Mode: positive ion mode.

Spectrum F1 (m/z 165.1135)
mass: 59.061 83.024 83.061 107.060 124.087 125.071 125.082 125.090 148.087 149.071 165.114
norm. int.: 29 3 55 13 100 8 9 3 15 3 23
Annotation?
Fragments: 148.087 C8H10N3+, 124.087 C6H10N3+, 83.061 C4H7N2+, 59.061 C2H7N2+. Composition C8H13N4+; not identified further. Estimated probability 1.00. tR 8.1 min.

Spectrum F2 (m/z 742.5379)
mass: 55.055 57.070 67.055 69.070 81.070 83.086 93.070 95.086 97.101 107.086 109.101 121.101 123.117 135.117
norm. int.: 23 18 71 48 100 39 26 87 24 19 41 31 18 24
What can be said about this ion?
Composition C41H77NO8P+; not identified further. Class: Glycerophospholipids. Estimated probability 1.00. tR 8.2 min.

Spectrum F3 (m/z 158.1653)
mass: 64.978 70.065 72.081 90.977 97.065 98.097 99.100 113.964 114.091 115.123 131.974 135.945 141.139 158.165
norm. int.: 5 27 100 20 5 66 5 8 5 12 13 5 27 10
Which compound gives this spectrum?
C8H20N3+; most likely C8H19N3 as [M+H]+. No structure assigned. Class: Organonitrogen compounds. Estimated probability 0.94. tR 8.2 min.
Candidates for C8H19N3 [M+H]+, with the chance of each: 1,4,7-Triazacycloundecane, C1CCNCCNCCNC1 50%; 1,4,8-triazacycloundecane, C1CNCCCNCCNC1 5%; something else 45%

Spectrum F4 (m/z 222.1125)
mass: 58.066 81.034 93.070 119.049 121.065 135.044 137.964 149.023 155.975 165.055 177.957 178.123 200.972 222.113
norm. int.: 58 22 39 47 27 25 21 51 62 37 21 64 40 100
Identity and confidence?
Peaks explained: 178.123 C11H16NO+, 165.055 C9H9O3+, 149.023 C8H5O3+, 119.049 C8H7O+, 93.070 C7H9+, 58.066 C3H8N+. Composition C12H16NO3+; not identified further. Estimated probability 0.98. tR 8.9 min.

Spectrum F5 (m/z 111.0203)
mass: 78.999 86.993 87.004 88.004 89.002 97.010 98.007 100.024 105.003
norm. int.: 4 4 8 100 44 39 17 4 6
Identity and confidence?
No confident match or formula. tR 8.2 min.

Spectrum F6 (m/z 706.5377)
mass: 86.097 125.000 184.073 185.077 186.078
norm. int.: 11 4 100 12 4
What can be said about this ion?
Main product ions: 184.073 C5H15NO4P+, 125.000 C2H6O4P+, 86.097 C5H12N+. Lipid: PC 30:0 (C38H76NO8P, [M+H]+). Only the total of carbons and double bonds is known. tR 8.1 min.

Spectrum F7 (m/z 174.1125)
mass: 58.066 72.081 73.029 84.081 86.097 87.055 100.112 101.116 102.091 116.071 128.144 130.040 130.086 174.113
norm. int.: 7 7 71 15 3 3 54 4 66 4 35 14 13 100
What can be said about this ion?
Composition C8H16NO3+; not identified further. Estimated probability 0.99. tR 8.1 min.

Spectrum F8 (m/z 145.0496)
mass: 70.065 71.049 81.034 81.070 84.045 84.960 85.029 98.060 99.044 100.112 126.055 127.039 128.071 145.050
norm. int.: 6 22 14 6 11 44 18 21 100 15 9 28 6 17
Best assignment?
Composition C6H9O4+; not identified further. Estimated probability 1.00. tR 9.0 min.

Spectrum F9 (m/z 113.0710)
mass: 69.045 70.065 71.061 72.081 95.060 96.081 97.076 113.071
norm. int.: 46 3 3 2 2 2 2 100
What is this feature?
Composition C5H9N2O+; not identified further. Estimated probability 1.00. tR 8.1 min.

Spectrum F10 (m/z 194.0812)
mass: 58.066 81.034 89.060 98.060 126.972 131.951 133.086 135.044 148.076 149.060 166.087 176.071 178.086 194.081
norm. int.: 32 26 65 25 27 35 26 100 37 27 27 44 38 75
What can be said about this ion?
C10H12NO3+; most likely C10H11NO3 as [M+H]+. No structure assigned. Estimated probability 0.81. tR 8.7 min.

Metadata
Source: Homo sapiens
Mass spectrometer: Q Exactive
Study design: Human milk samples from a biorepository were profiled by untargeted LC-MS/MS. The runs include milk samples, solvent and no-injection blanks, and pooled QC mixes. No intervention or group comparison is defined.
Material: human milk
